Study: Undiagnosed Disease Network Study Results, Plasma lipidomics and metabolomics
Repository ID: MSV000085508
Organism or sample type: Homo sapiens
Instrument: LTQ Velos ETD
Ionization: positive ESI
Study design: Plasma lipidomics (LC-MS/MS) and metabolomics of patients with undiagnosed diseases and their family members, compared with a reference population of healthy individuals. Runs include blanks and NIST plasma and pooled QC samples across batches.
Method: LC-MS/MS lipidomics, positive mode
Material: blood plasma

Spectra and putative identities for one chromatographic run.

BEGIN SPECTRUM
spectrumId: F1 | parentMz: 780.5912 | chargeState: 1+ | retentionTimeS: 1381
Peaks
- m/z 361.275 intensité 100 (C23H37O3+)
- m/z 420.325 intensité 43
- m/z 322.348 intensité 24 (C22H44N+)
- m/z 203.180 intensité 20 (C15H23+)
- m/z 119.086 intensité 15 (C9H11+)
- m/z 362.278 intensité 14
- m/z 129.055 intensité 12 (C6H9O3+)
- m/z 133.102 intensité 11 (C10H13+)
- m/z 91.054 intensité 10 (C7H7+)
- m/z 95.086 intensité 9 (C7H11+)
END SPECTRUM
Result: The ion is C45H83NO7P+. (p = 1.00)

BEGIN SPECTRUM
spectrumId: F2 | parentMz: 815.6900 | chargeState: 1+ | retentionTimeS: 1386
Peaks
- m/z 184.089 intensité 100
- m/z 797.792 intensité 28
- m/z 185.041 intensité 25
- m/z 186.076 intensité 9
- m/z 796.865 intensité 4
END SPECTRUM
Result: Unknown.

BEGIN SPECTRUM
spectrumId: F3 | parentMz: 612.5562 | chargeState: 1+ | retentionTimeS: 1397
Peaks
- m/z 283.264 intensité 100 (C18H35O2+)
- m/z 313.275 intensité 98 (C19H37O3+)
- m/z 339.290 intensité 87 (C21H39O3+)
- m/z 284.267 intensité 58
- m/z 255.233 intensité 47 (C16H31O2+)
- m/z 577.520 intensité 45 (C37H69O4+ (H2O + NH3 lost))
- m/z 264.268 intensité 25 (C18H34N+)
- m/z 390.375 intensité 13
- m/z 285.269 intensité 8
- m/z 311.296 intensité 8 (C20H39O2+)
END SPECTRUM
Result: The ion is C37H74NO5+. Likely class: Glycerolipids. (p = 1.00)

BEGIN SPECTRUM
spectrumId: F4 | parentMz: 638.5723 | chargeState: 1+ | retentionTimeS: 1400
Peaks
- m/z 283.264 intensité 100 (C18H35O2+)
- m/z 311.295 intensité 96 (C20H39O2+)
- m/z 339.290 intensité 82 (C21H39O3+)
- m/z 603.536 intensité 16 (C39H71O4+ (H2O + NH3 lost))
- m/z 265.253 intensité 5 (C18H33O+)
- m/z 620.606 intensité 4
- m/z 95.085 intensité 4 (C7H11+)
- m/z 310.309 intensité 4
END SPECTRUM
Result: [M+NH4]+ of DG 18:1_18:1, C39H72O5 (rule-based lipid annotation).

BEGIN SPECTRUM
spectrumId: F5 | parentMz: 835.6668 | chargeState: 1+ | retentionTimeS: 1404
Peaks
- m/z 652.602 intensité 100
- m/z 776.595 intensité 38 (C44H84NNaO6P+ (C3H9N lost))
- m/z 146.982 intensité 10 (C2H5NaO4P+)
- m/z 653.608 intensité 8
- m/z 835.670 intensité 4 (precursor)
- m/z 777.600 intensité 3
END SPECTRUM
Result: Lipid SM 42:2;O2 (C47H93N2O6P, [M+Na]+); chains and positions are not fixed. (p = 0.94)

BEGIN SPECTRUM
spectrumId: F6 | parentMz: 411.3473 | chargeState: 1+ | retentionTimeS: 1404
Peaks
- m/z 411.348 intensité 100 (precursor)
- m/z 95.086 intensité 89 (C7H11+)
- m/z 155.144 intensité 59 (C10H19O+)
- m/z 109.101 intensité 42 (C8H13+)
- m/z 183.175 intensité 34 (C12H23O+)
- m/z 137.133 intensité 19 (C10H17+)
- m/z 123.117 intensité 11 (C9H15+)
- m/z 97.101 intensité 9 (C7H13+)
- m/z 165.164 intensité 7 (C12H21+)
END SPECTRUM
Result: The ion is C25H47O4+. (p = 0.99)

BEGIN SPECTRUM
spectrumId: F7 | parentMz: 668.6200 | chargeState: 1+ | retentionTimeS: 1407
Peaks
- m/z 311.295 intensité 100 (C20H39O2+)
- m/z 283.264 intensité 99 (C18H35O2+)
- m/z 668.621 intensité 98 (precursor)
END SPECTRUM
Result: Best ion formula, uncertain: C41H82NO5+.

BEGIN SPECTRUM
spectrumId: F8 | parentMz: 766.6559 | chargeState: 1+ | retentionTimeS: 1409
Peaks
- m/z 264.269 intensité 100 (C18H34N+)
- m/z 265.273 intensité 15
- m/z 252.270 intensité 14 (C17H34N+)
- m/z 282.280 intensité 14 (C18H36NO+)
- m/z 588.611 intensité 4 (C40H78NO+)
- m/z 236.238 intensité 4 (C16H30N+)
- m/z 340.359 intensité 3
END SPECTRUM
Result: C46H88NO7+; most likely C46H89NO8 as [M+H-H2O]+. No structure assigned. Likely class: Sphingolipids. (p = 0.99)

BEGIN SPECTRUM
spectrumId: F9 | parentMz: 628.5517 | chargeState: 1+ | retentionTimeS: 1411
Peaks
- m/z 411.348 intensité 100 (C25H47O4+)
- m/z 383.317 intensité 60 (C23H43O4+)
- m/z 467.410 intensité 46 (C29H55O4+)
- m/z 439.379 intensité 25 (C27H51O4+)
- m/z 183.175 intensité 17 (C12H23O+)
- m/z 109.101 intensité 17 (C8H13+)
- m/z 127.112 intensité 17 (C8H15O+)
- m/z 95.085 intensité 16 (C7H11+)
- m/z 211.206 intensité 8 (C14H27O+)
- m/z 155.143 intensité 7 (C10H19O+)
END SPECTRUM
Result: [M+NH4]+ of TG 34:0, C37H70O6 (rule-based lipid annotation).

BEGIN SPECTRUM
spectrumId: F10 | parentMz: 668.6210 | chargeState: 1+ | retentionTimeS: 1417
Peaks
- m/z 311.295 intensité 100 (C20H39O2+)
- m/z 283.264 intensité 99 (C18H35O2+)
END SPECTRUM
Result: Best ion formula, uncertain: C41H82NO5+.

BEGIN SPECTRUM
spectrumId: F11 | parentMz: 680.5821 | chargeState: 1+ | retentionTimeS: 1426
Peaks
- m/z 383.317 intensité 100 (C23H43O4+)
- m/z 463.380 intensité 79 (C29H51O4+)
- m/z 519.443 intensité 62 (C33H59O4+)
- m/z 127.112 intensité 19 (C8H15O+)
- m/z 109.101 intensité 14 (C8H13+)
- m/z 183.175 intensité 12 (C12H23O+)
- m/z 95.086 intensité 12 (C7H11+)
- m/z 263.238 intensité 11 (C18H31O+)
- m/z 123.117 intensité 5 (C9H15+)
- m/z 491.412 intensité 5 (C31H55O4+)
END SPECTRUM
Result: triacylglycerol; TG 38:2; C41H74O6; [M+NH4]+. Sum composition; the individual chains are not resolved.

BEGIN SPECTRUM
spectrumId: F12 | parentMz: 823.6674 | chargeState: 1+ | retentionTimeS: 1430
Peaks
- m/z 640.603 intensité 100
- m/z 764.596 intensité 44 (C43H84NNaO6P+ (C3H9N lost))
- m/z 146.982 intensité 11 (C2H5NaO4P+)
- m/z 823.670 intensité 4 (precursor)
END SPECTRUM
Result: C46H93N2NaO6P+; most likely C46H93N2O6P as [M+Na]+. No structure assigned. Likely class: Sphingolipids. (p = 0.92)

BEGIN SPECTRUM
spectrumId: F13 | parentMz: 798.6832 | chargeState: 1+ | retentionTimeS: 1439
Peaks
- m/z 184.074 intensité 100
- m/z 264.269 intensité 63 (C18H34N+)
- m/z 282.280 intensité 8 (C18H36NO+)
- m/z 250.254 intensité 6 (C17H32N+)
- m/z 252.269 intensité 5 (C17H34N+)
- m/z 185.077 intensité 4
- m/z 125.000 intensité 4
END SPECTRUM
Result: Lipid: HexCer 18:1;O2/23:0 (C47H91NO8, [M+H]+).

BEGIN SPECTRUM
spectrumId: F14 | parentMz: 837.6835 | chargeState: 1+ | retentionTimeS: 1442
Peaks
- m/z 654.619 intensité 100
- m/z 778.611 intensité 47 (C44H86NNaO6P+ (C3H9N lost))
- m/z 655.622 intensité 25
- m/z 779.615 intensité 13
- m/z 146.982 intensité 12 (C2H5NaO4P+)
- m/z 837.682 intensité 7 (precursor)
END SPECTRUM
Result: C47H95N2NaO6P+; most likely C47H95N2O6P as [M+Na]+. No structure assigned. Likely class: Sphingolipids. (p = 0.99)

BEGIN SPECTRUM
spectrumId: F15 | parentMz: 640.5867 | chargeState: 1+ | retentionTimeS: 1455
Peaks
- m/z 283.264 intensité 100 (C18H35O2+)
- m/z 311.295 intensité 21 (C20H39O2+)
- m/z 640.585 intensité 14 (precursor)
- m/z 255.233 intensité 12 (C16H31O2+)
- m/z 284.267 intensité 12
- m/z 312.299 intensité 11
- m/z 313.302 intensité 4
END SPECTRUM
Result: Best ion formula, uncertain: C39H78NO5+.

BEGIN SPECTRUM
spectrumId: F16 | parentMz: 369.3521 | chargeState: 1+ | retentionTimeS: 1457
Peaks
- m/z 369.353 intensité 100 (precursor)
- m/z 161.133 intensité 15 (C12H17+)
- m/z 147.117 intensité 15 (C11H15+)
- m/z 135.117 intensité 12 (C10H15+)
- m/z 109.101 intensité 8 (C8H13+)
- m/z 175.149 intensité 8 (C13H19+)
- m/z 95.086 intensité 7 (C7H11+)
- m/z 243.212 intensité 7 (C18H27+)
- m/z 149.133 intensité 7 (C11H17+)
- m/z 215.180 intensité 6 (C16H23+)
END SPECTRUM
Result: The ion is C27H45+. (p = 1.00)

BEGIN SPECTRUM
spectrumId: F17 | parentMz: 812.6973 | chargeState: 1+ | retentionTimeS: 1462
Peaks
- m/z 264.269 intensité 100 (C18H34N+)
- m/z 184.074 intensité 22
- m/z 282.280 intensité 14 (C18H36NO+)
- m/z 252.269 intensité 10 (C17H34N+)
- m/z 632.636 intensité 4 (C42H82NO2+)
- m/z 363.291 intensité 3
- m/z 364.292 intensité 3
END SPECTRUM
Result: [M+H]+ of HexCer 18:1;O2/24:0, C48H93NO8 (rule-based lipid annotation). Double-bond positions are not determined.

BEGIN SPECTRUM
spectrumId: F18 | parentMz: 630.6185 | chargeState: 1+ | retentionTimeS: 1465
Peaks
- m/z 264.269 intensité 100 (C18H34N+)
- m/z 282.280 intensité 21 (C18H36NO+)
- m/z 252.270 intensité 13 (C17H34N+)
- m/z 265.273 intensité 4
END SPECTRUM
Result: The ion is C42H80NO2+. Likely class: Sphingolipids. (p = 1.00)

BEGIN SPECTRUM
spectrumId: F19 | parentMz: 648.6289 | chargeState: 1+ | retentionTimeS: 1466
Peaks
- m/z 648.632 intensité 100 (precursor)
- m/z 264.269 intensité 93 (C18H34N+)
- m/z 282.279 intensité 29 (C18H36NO+)
- m/z 630.618 intensité 20 (C42H80NO2+ (H2O lost))
- m/z 280.264 intensité 19 (C18H34NO+)
- m/z 298.274 intensité 17 (C18H36NO2+)
- m/z 252.269 intensité 10 (C17H34N+)
- m/z 368.392 intensité 9
- m/z 262.254 intensité 8 (C18H32N+)
- m/z 300.292 intensité 7
END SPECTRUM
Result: Cer 18:1;O2/24:1, C42H81NO3, [M+H]+; ceramide by its class-specific fragments. Double-bond positions are not determined.

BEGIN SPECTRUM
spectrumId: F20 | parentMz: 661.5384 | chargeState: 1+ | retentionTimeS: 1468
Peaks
- m/z 661.540 intensité 100 (precursor)
- m/z 439.379 intensité 40 (C27H51O4+)
- m/z 461.361 intensité 27 (C27H50NaO4+)
- m/z 183.175 intensité 6 (C12H23O+)
- m/z 411.348 intensité 4 (C25H47O4+)
- m/z 383.316 intensité 3 (C23H43O4+)
- m/z 405.299 intensité 3 (C23H42NaO4+)
- m/z 495.442 intensité 3 (C31H59O4+)
- m/z 109.101 intensité 3 (C8H13+)
- m/z 467.410 intensité 3 (C29H55O4+)
END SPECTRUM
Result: Best ion formula, uncertain: C39H74NaO6+.

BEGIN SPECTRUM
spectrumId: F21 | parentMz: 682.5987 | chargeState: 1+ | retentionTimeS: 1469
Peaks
- m/z 465.396 intensité 100 (C29H53O4+)
- m/z 383.317 intensité 95 (C23H43O4+)
- m/z 521.458 intensité 64 (C33H61O4+)
- m/z 127.112 intensité 17 (C8H15O+)
- m/z 109.101 intensité 16 (C8H13+)
- m/z 183.175 intensité 15 (C12H23O+)
- m/z 265.253 intensité 12 (C18H33O+)
- m/z 95.086 intensité 11 (C7H11+)
- m/z 493.427 intensité 10 (C31H57O4+)
- m/z 439.380 intensité 10 (C27H51O4+)
END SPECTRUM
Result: triacylglycerol; TG 38:1; C41H76O6; [M+NH4]+. Only the total of carbons and double bonds is known.

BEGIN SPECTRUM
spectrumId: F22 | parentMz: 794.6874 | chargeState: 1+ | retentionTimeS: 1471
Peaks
- m/z 264.269 intensité 100 (C18H34N+)
- m/z 252.270 intensité 11 (C17H34N+)
- m/z 282.280 intensité 11 (C18H36NO+)
- m/z 616.641 intensité 5 (C42H82NO+)
- m/z 632.637 intensité 3
- m/z 669.637 intensité 3
END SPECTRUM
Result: C48H92NO7+; most likely C48H93NO8 as [M+H-H2O]+. No structure assigned. Likely class: Sphingolipids. (p = 0.99)

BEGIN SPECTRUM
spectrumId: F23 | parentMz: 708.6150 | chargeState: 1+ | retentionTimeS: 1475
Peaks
- m/z 411.348 intensité 100 (C25H47O4+)
- m/z 491.411 intensité 82 (C31H55O4+)
- m/z 519.443 intensité 75 (C33H59O4+)
- m/z 95.086 intensité 20 (C7H11+)
- m/z 155.144 intensité 18 (C10H19O+)
- m/z 183.175 intensité 14 (C12H23O+)
- m/z 263.238 intensité 12 (C18H31O+)
- m/z 109.101 intensité 12 (C8H13+)
- m/z 137.133 intensité 6 (C10H17+)
- m/z 123.117 intensité 5 (C9H15+)
END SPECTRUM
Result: Level 3: TG 40:2 | C43H78O6 | [M+NH4]+. Sum composition; the individual chains are not resolved.

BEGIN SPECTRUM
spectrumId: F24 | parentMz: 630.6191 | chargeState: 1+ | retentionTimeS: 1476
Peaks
- m/z 262.254 intensité 100 (C18H32N+)
- m/z 280.265 intensité 20 (C18H34NO+)
- m/z 264.269 intensité 17 (C18H34N+)
- m/z 250.254 intensité 12 (C17H32N+)
- m/z 282.280 intensité 4
END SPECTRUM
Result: The ion is C42H80NO2+. Likely class: Fatty Acyls. (p = 1.00)

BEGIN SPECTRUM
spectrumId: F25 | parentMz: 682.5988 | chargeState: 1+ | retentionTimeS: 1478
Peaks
- m/z 383.317 intensité 100 (C23H43O4+)
- m/z 465.396 intensité 96 (C29H53O4+)
- m/z 521.458 intensité 52 (C33H61O4+)
- m/z 437.364 intensité 38 (C27H49O4+)
- m/z 409.333 intensité 23 (C25H45O4+)
- m/z 439.380 intensité 18 (C27H51O4+)
- m/z 311.295 intensité 18 (C20H39O2+)
- m/z 109.101 intensité 18 (C8H13+)
- m/z 549.490 intensité 17 (C35H65O4+)
- m/z 183.175 intensité 17 (C12H23O+)
END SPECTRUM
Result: Lipid: TG 38:1 (C41H76O6, [M+NH4]+). Only the total of carbons and double bonds is known.

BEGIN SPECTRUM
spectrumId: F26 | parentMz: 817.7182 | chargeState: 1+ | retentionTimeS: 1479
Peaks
- m/z 184.075 intensité 100
- m/z 799.833 intensité 18
- m/z 757.660 intensité 5 (C44H90N2O5P+ (C3H8O lost))
- m/z 185.088 intensité 5
- m/z 617.669 intensité 4
- m/z 561.545 intensité 3
- m/z 589.635 intensité 3
END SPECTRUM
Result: Fragments are those of a sphingomyelin. Mass fits SM 42:0;O2, C47H97N2O6P, as [M+H]+.

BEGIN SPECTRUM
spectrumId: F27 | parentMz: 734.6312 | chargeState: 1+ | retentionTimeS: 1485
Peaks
- m/z 518.430 intensité 100
- m/z 517.427 intensité 86 (C33H57O4+)
- m/z 439.380 intensité 73 (C27H51O4+)
- m/z 440.383 intensité 56
- m/z 183.175 intensité 37 (C12H23O+)
- m/z 95.086 intensité 33 (C7H11+)
- m/z 109.101 intensité 31 (C8H13+)
- m/z 261.222 intensité 27 (C18H29O+)
- m/z 121.102 intensité 14 (C9H13+)
- m/z 135.117 intensité 12 (C10H15+)
END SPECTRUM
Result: Level 3: TG 42:3 | C45H80O6 | [M+NH4]+.

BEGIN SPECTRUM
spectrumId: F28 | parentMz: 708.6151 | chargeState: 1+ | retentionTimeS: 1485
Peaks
- m/z 411.348 intensité 100 (C25H47O4+)
- m/z 491.412 intensité 43 (C31H55O4+)
- m/z 463.380 intensité 35 (C29H51O4+)
- m/z 409.333 intensité 31 (C25H45O4+)
- m/z 435.348 intensité 29 (C27H47O4+)
- m/z 547.474 intensité 28 (C35H63O4+)
- m/z 519.443 intensité 21 (C33H59O4+)
- m/z 575.505 intensité 18 (C37H67O4+)
- m/z 95.086 intensité 17 (C7H11+)
- m/z 109.101 intensité 16 (C8H13+)
END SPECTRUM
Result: [M+NH4]+ of TG 40:2, C43H78O6 (rule-based lipid annotation). Only the total of carbons and double bonds is known.

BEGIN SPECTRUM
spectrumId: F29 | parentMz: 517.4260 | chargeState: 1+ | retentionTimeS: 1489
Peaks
- m/z 517.426 intensité 100 (precursor)
- m/z 261.222 intensité 42 (C18H29O+)
- m/z 95.085 intensité 40 (C7H11+)
- m/z 109.101 intensité 33 (C8H13+)
- m/z 183.175 intensité 27 (C12H23O+)
- m/z 121.101 intensité 25 (C9H13+)
- m/z 135.117 intensité 21 (C10H15+)
- m/z 107.086 intensité 15 (C8H11+)
- m/z 93.070 intensité 15 (C7H9+)
- m/z 149.133 intensité 12 (C11H17+)
END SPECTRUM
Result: The ion is C33H57O4+. Likely class: Glycerolipids. (p = 1.00)

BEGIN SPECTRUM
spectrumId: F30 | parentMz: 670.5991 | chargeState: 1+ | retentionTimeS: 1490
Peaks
- m/z 453.395 intensité 100 (C28H53O4+)
- m/z 439.380 intensité 40 (C27H51O4+)
- m/z 425.364 intensité 20 (C26H49O4+)
- m/z 183.175 intensité 16 (C12H23O+)
- m/z 467.411 intensité 16 (C29H55O4+)
- m/z 95.086 intensité 15 (C7H11+)
- m/z 652.654 intensité 14
- m/z 109.101 intensité 13 (C8H13+)
- m/z 283.264 intensité 13 (C18H35O2+)
- m/z 481.427 intensité 11 (C30H57O4+)
END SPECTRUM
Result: triacylglycerol; TG 37:0; C40H76O6; [M+NH4]+. Sum composition; the individual chains are not resolved.

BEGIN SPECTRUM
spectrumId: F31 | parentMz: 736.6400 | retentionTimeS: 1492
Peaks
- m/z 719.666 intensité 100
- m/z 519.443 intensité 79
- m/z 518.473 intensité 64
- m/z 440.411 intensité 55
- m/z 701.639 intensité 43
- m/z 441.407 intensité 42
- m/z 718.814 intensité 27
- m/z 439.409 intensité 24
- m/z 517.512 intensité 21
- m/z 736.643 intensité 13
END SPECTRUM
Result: Not annotated.

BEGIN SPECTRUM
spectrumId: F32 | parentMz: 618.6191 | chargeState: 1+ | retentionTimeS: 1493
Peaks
- m/z 264.269 intensité 100 (C18H34N+)
- m/z 282.280 intensité 21 (C18H36NO+)
- m/z 250.254 intensité 19 (C17H32N+)
- m/z 252.270 intensité 13 (C17H34N+)
- m/z 265.273 intensité 8
- m/z 268.264 intensité 4
END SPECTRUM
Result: ceramide; Cer 18:1;O2/23:0; C41H81NO3; [M+H-H2O]+. Double-bond positions are not determined.

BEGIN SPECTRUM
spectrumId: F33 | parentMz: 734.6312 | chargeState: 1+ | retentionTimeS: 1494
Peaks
- m/z 517.427 intensité 100 (C33H57O4+)
- m/z 439.380 intensité 89 (C27H51O4+)
- m/z 183.175 intensité 24 (C12H23O+)
- m/z 95.086 intensité 20 (C7H11+)
- m/z 261.222 intensité 18 (C18H29O+)
- m/z 109.101 intensité 18 (C8H13+)
- m/z 418.337 intensité 11
- m/z 257.212 intensité 9 (C15H29O3+)
- m/z 121.101 intensité 8 (C9H13+)
- m/z 135.117 intensité 8 (C10H15+)
END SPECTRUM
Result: Lipid: TG 42:3 (C45H80O6, [M+NH4]+).

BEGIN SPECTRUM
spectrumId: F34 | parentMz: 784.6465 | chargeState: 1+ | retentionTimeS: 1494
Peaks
- m/z 439.380 intensité 100 (C27H51O4+)
- m/z 567.443 intensité 38 (C37H59O4+)
- m/z 183.175 intensité 27 (C12H23O+)
- m/z 95.086 intensité 22 (C7H11+)
- m/z 109.101 intensité 21 (C8H13+)
- m/z 257.212 intensité 11 (C15H29O3+)
- m/z 131.086 intensité 7 (C10H11+)
- m/z 184.074 intensité 7
- m/z 123.117 intensité 6 (C9H15+)
- m/z 119.086 intensité 5 (C9H11+)
END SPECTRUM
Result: triacylglycerol; TG 46:6; C49H82O6; [M+NH4]+.

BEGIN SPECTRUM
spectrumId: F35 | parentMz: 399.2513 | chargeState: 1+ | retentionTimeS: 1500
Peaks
- m/z 199.074 intensité 100 (C6H16O5P+)
- m/z 299.163 intensité 23 (C12H28O6P+)
- m/z 143.011 intensité 22 (C2H8O5P+)
- m/z 101.096 intensité 14 (C6H13O+)
- m/z 98.984 intensité 10 (H4O4P+)
- m/z 125.000 intensité 6 (C2H6O4P+)
- m/z 296.296 intensité 5
- m/z 243.100 intensité 4 (C8H20O6P+)
- m/z 381.316 intensité 3
END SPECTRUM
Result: C18H39O7P, [M+H]+: Tri(butoxyethyl)phosphate or an isomer (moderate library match). CCCCOCCOP(=O)(OCCOCCCC)OCCOCCCC. Belongs to Organic phosphoric acids and derivatives.

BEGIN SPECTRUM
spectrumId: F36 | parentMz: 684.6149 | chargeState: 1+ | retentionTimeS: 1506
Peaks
- m/z 467.411 intensité 100 (C29H55O4+)
- m/z 439.380 intensité 47 (C27H51O4+)
- m/z 317.210 intensité 25
- m/z 183.175 intensité 16 (C12H23O+)
- m/z 95.086 intensité 12 (C7H11+)
- m/z 109.101 intensité 12 (C8H13+)
- m/z 311.295 intensité 9 (C20H39O2+)
- m/z 668.434 intensité 9
- m/z 312.299 intensité 7
- m/z 282.279 intensité 6 (C18H36NO+)
END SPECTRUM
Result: Lipid: TG 38:0 (C41H78O6, [M+NH4]+).

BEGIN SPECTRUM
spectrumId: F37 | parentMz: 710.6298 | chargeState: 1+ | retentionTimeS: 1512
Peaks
- m/z 493.427 intensité 100 (C31H57O4+)
- m/z 311.295 intensité 64 (C20H39O2+)
- m/z 411.348 intensité 55 (C25H47O4+)
- m/z 521.458 intensité 49 (C33H61O4+)
- m/z 343.225 intensité 48
- m/z 439.379 intensité 29 (C27H51O4+)
- m/z 95.086 intensité 27 (C7H11+)
- m/z 183.175 intensité 23 (C12H23O+)
- m/z 109.101 intensité 19 (C8H13+)
- m/z 325.215 intensité 17
END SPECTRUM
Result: triacylglycerol; TG 40:1; C43H80O6; [M+NH4]+.

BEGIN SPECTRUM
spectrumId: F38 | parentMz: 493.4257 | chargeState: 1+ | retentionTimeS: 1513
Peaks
- m/z 493.427 intensité 100 (precursor)
- m/z 95.086 intensité 40 (C7H11+)
- m/z 155.143 intensité 28 (C10H19O+)
- m/z 109.101 intensité 21 (C8H13+)
- m/z 121.102 intensité 17 (C9H13+)
- m/z 135.117 intensité 17 (C10H15+)
- m/z 97.101 intensité 12 (C7H13+)
- m/z 137.133 intensité 12 (C10H17+)
- m/z 265.254 intensité 12 (C18H33O+)
- m/z 123.117 intensité 9 (C9H15+)
END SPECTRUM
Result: The ion is C31H57O4+. (p = 0.98) May be an in-source fragment of F37.
